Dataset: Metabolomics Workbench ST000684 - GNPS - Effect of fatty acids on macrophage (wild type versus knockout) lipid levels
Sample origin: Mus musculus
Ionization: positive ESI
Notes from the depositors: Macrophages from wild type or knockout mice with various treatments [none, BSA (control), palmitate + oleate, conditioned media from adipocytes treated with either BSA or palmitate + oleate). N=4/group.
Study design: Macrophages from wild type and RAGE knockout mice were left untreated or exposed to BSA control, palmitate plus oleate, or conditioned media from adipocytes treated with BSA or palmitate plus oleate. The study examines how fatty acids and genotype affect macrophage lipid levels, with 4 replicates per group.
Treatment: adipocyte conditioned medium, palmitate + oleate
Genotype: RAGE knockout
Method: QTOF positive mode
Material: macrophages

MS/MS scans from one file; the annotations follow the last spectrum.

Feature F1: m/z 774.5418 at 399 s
184.0734 | 7
292.2996 | 15
305.2841 | 7
354.2776 | 5
385.2740 | 484 = C25H37O3+
390.2776 | 251
464.3145 | 8
508.2823 | 33 = C27H43NO6P+
633.5243 | 164 = C43H69O3+ (C2H8NO4P lost)
756.5316 | 21 = C45H75NO6P+ (H2O lost)
772.0668 | 6
774.5447 | 999 = C45H77NO7P+ (precursor)
Feature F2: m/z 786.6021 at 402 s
86.0978 | 10
125.0000 | 22 = C2H6O4P+
184.0728 | 210 = C5H15NO4P+
184.8569 | 14
184.9627 | 12
185.0665 | 12
185.1683 | 11
504.3458 | 13 = C26H51NO6P+
522.3556 | 21 = C26H53NO7P+
603.5343 | 7
784.0910 | 46
786.5987 | 999 = C44H85NO8P+ (precursor)
Feature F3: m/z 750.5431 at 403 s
119.0859 | 31
133.1013 | 33
203.1789 | 88 = C15H23+
269.2263 | 76 = C20H29+
292.3000 | 78 = C20H38N+
305.2843 | 46 = C21H37O+
330.2797 | 31
361.2730 | 964 = C23H37O3+
364.2612 | 350
387.2892 | 657 = C25H39O3+
390.2760 | 999 = C20H41NO4P+
464.3152 | 59 = C23H47NO6P+
484.2828 | 185 = C25H43NO6P+
510.2978 | 60 = C27H45NO6P+
609.5236 | 788 = C41H69O3+ (C2H8NO4P lost)
732.5330 | 140 = C43H75NO6P+ (H2O lost)
748.1481 | 45
750.5426 | 842 = C43H77NO7P+ (precursor)
Feature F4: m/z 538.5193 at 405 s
252.2683 | 108 = C17H34N+
256.2631 | 23
264.2688 | 971 = C18H34N+
282.2801 | 157 = C18H36NO+
490.4967 | 48 = C33H64NO+ (CH4O2 lost)
502.4993 | 150 = C34H64NO+ (2 H2O lost)
520.5099 | 999 = C34H66NO2+ (H2O lost)
538.5200 | 242 = C34H68NO3+ (precursor)
Feature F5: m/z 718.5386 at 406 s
184.0726 | 172 = C5H15NO4P+
239.2376 | 30
247.2423 | 10
265.2534 | 38
282.2802 | 13
308.2961 | 34
313.2750 | 21
339.2909 | 27
454.2939 | 14
478.3308 | 15
480.3335 | 12
575.6813 | 28
577.5186 | 999 = C37H69O4+ (C2H8NO4P lost)
578.5259 | 32
578.9069 | 14
579.0982 | 44
579.4564 | 19
716.2581 | 23
Feature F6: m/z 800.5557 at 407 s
184.0736 | 19 = C5H15NO4P+
385.2750 | 192 = C25H37O3+
416.2932 | 112
508.2867 | 11
577.5226 | 19
615.5433 | 15
615.5759 | 14
627.5664 | 6
659.5432 | 82
681.4801 | 6
740.5557 | 65
757.5162 | 12 = C45H74O7P+ (C2H5N lost)
782.5426 | 12
792.5536 | 6
800.5623 | 999 = C47H79NO7P+ (precursor)
Feature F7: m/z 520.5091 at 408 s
252.2692 | 100 = C17H34N+
256.2638 | 20
264.2693 | 994 = C18H34N+
282.2800 | 142 = C18H36NO+
490.5018 | 36
502.5005 | 135
520.5098 | 999 = C34H66NO2+ (precursor)
Feature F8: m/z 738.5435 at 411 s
131.0861 | 6
133.1011 | 5
171.1182 | 7
203.1796 | 22 = C15H23+
269.2268 | 19
280.2999 | 21 = C19H38N+
287.2379 | 6
293.2827 | 23 = C20H37O+
330.2787 | 7
361.2746 | 478 = C23H37O3+
378.2774 | 325
434.3026 | 5
452.3148 | 15
484.2825 | 50 = C25H43NO6P+
597.5250 | 174 = C40H69O3+ (C2H8NO4P lost)
720.5312 | 29 = C42H75NO6P+ (H2O lost)
736.1814 | 8
738.5436 | 999 = C42H77NO7P+ (precursor)
Feature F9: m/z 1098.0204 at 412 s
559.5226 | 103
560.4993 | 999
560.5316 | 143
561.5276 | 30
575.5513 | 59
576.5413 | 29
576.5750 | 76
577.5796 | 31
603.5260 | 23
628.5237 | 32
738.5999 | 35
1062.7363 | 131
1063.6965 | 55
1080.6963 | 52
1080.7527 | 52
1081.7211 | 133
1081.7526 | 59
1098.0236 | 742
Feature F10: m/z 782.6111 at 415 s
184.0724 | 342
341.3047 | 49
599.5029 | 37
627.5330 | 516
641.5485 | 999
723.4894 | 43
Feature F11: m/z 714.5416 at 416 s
325.2737 | 36 = C20H37O3+
337.2721 | 188 = C21H37O3+
339.2912 | 59 = C24H37N+•
351.2886 | 35 = C22H39O3+
364.2716 | 15
376.2609 | 41 = C19H39NO4P+
378.2806 | 103 = C26H36NO+
390.2749 | 29 = C20H41NO4P+
441.3232 | 24
551.5032 | 75 = C35H67O4+ (C5H10NO3P lost)
573.5253 | 103 = C38H69O3+ (C2H8NO4P lost)
599.5031 | 48 = C39H67O4+ (CH10NO3P lost)
679.5473 | 16
696.5269 | 19
696.5388 | 26
697.4811 | 16
697.5660 | 16
714.5444 | 999 = C40H77NO7P+ (precursor)
Feature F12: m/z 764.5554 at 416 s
184.0734 | 26 = C5H15NO4P+
280.3008 | 9
293.2847 | 10
327.2885 | 6
361.2733 | 101 = C23H37O3+
378.2768 | 128
387.2893 | 292 = C25H39O3+
389.3073 | 6
404.2935 | 56
452.3115 | 6
484.2831 | 8
510.2981 | 17
579.5353 | 463 = C37H71O4+ (C7H8NO3P lost)
580.5384 | 9
623.5408 | 129 = C42H71O3+ (C2H8NO4P lost)
746.5521 | 15
764.5599 | 999 = C44H79NO7P+ (precursor)
Feature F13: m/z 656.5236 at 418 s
121.1020 | 10
135.1171 | 12
149.1313 | 10
211.1487 | 12
215.1812 | 12
227.1825 | 10
237.2209 | 12
269.2274 | 15
293.2272 | 50 = C22H29+
309.0445 | 17
311.2584 | 737 = C19H35O3+
385.2760 | 135
591.3736 | 26
621.4115 | 12
621.4908 | 123
621.5457 | 11
639.4984 | 162 = C41H67O5+ (NH3 lost)
656.5267 | 999 = C41H70NO5+ (precursor)
Feature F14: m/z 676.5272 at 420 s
239.2378 | 9 = C16H31O+
257.2480 | 12 = C16H33O2+
266.2828 | 25 = C18H36N+
279.2682 | 29
285.2419 | 29 = C17H33O3+
313.2738 | 600 = C19H37O3+
364.2621 | 311
392.2922 | 15
436.2824 | 35
438.2955 | 8 = C21H45NO6P+
535.5080 | 173
658.5148 | 23
676.5286 | 999 = C37H75NO7P+ (precursor)
Feature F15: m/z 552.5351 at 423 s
252.2686 | 150 = C17H34N+
264.2679 | 942 = C18H34N+
265.2571 | 10
270.2792 | 37
282.2794 | 230 = C18H36NO+
504.5154 | 71 = C34H66NO+ (CH4O2 lost)
516.5137 | 232 = C35H66NO+ (2 H2O lost)
532.8218 | 14
534.5233 | 999 = C35H68NO2+ (H2O lost)
535.5267 | 12
552.5345 | 290 = C35H70NO3+ (precursor)
Feature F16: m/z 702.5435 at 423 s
265.2523 | 26
266.2835 | 45 = C18H36N+
279.2689 | 56 = C19H35O+
292.2989 | 17
308.2942 | 14
311.2587 | 34
313.2740 | 460 = C19H37O3+
339.2894 | 988 = C21H39O3+
364.2615 | 577
390.2773 | 290 = C20H41NO4P+
392.2907 | 18
436.2813 | 33
438.2951 | 24
462.2978 | 90 = C23H45NO6P+
561.5247 | 489 = C37H69O3+ (C2H8NO4P lost)
684.5308 | 73 = C39H75NO6P+ (H2O lost)
700.3041 | 17
702.5422 | 999 = C39H77NO7P+ (precursor)
Feature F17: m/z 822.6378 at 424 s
184.0732 | 160 = C5H15NO4P+
185.0751 | 7
763.6072 | 26
764.6063 | 196 = C46H85O6P+•
820.0022 | 5
822.6381 | 999 = C48H89NO7P+ (precursor)
Feature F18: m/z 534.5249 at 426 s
252.2682 | 147 = C17H34N+
264.2679 | 999 = C18H34N+
270.2784 | 35
282.2790 | 229 = C18H36NO+
504.5126 | 74 = C34H66NO+ (CH2O lost)
516.5138 | 203 = C35H66NO+ (H2O lost)
532.8246 | 12
534.5237 | 877 = C35H68NO2+ (precursor)
Feature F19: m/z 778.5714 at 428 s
292.3018 | 8
364.2606 | 40 = C18H39NO4P+
385.2744 | 23 = C25H37O3+
386.2784 | 42
387.2812 | 45
389.3053 | 347 = C25H41O3+
390.2773 | 167
392.2943 | 19 = C27H38NO+
393.2961 | 21
394.2986 | 11
415.3212 | 111 = C27H43O3+
464.3137 | 6
512.3136 | 25 = C27H47NO6P+
538.3268 | 7
637.5555 | 191 = C43H73O3+ (C2H8NO4P lost)
760.5639 | 20 = C45H79NO6P+ (H2O lost)
776.0765 | 8
778.5726 | 999 = C45H81NO7P+ (precursor)
Feature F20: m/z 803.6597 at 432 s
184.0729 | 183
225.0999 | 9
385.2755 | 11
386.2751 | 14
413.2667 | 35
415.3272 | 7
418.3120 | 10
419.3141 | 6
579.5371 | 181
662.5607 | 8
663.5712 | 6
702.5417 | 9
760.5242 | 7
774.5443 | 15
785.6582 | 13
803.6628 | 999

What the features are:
F1 (774.5418): Ion C45H77NO7P+, likely [M+H]+ of C45H76NO7P; structure open. Class: Glycerophospholipids.
F2 (786.6021): [M+H]+ of PC 36:2, C44H84NO8P (rule-based lipid annotation).
F3 (750.5431): Ion C43H77NO7P+, likely [M+H]+ of C43H76NO7P; structure open. Class: Glycerophospholipids.
F4 (538.5193): Lipid: Cer 18:1;O2/16:0 (C34H67NO3, [M+H]+).
F5 (718.5386): Ion formula C39H77NO8P+; adduct and structure open. Class: Glycerophospholipids.
F6 (800.5557): Ion formula C47H79NO7P+; adduct and structure open. Class: Glycerophospholipids.
F7 (520.5091): Ion formula C34H66NO2+; adduct and structure open.
F8 (738.5435): Ion C42H77NO7P+, likely [M+H]+ of C42H76NO7P; structure open.
F9 (1098.0204): No annotation.
F10 (782.6111): No annotation.
F11 (714.5416): Ion C40H77NO7P+, likely [M+H]+ of C40H76NO7P; structure open. Class: Glycerophospholipids.
F12 (764.5554): Ion formula C44H79NO7P+; adduct and structure open.
F13 (656.5236): Lipid: DG 16:1_22:6 (C41H66O5, [M+NH4]+).
F14 (676.5272): Level 3: C37H74NO7P | [M+H]+ | PE O-32:1 or isomer. Only the total of carbons and double bonds is known.
F15 (552.5351): Cer 18:1;O2/17:0, C35H69NO3, [M+H]+; ceramide by its class-specific fragments. Double-bond positions are not determined.
F16 (702.5435): Ion C39H77NO7P+, likely [M+H]+ of C39H76NO7P; structure open. Class: Glycerophospholipids.
F17 (822.6378): ether phosphatidylcholine; PC O-40:5; C48H88NO7P; [M+H]+.
F18 (534.5249): Ion formula C35H68NO2+; adduct and structure open.
F19 (778.5714): Ion C45H81NO7P+, likely [M+H]+ of C45H80NO7P; structure open.
F20 (803.6597): Unassigned.
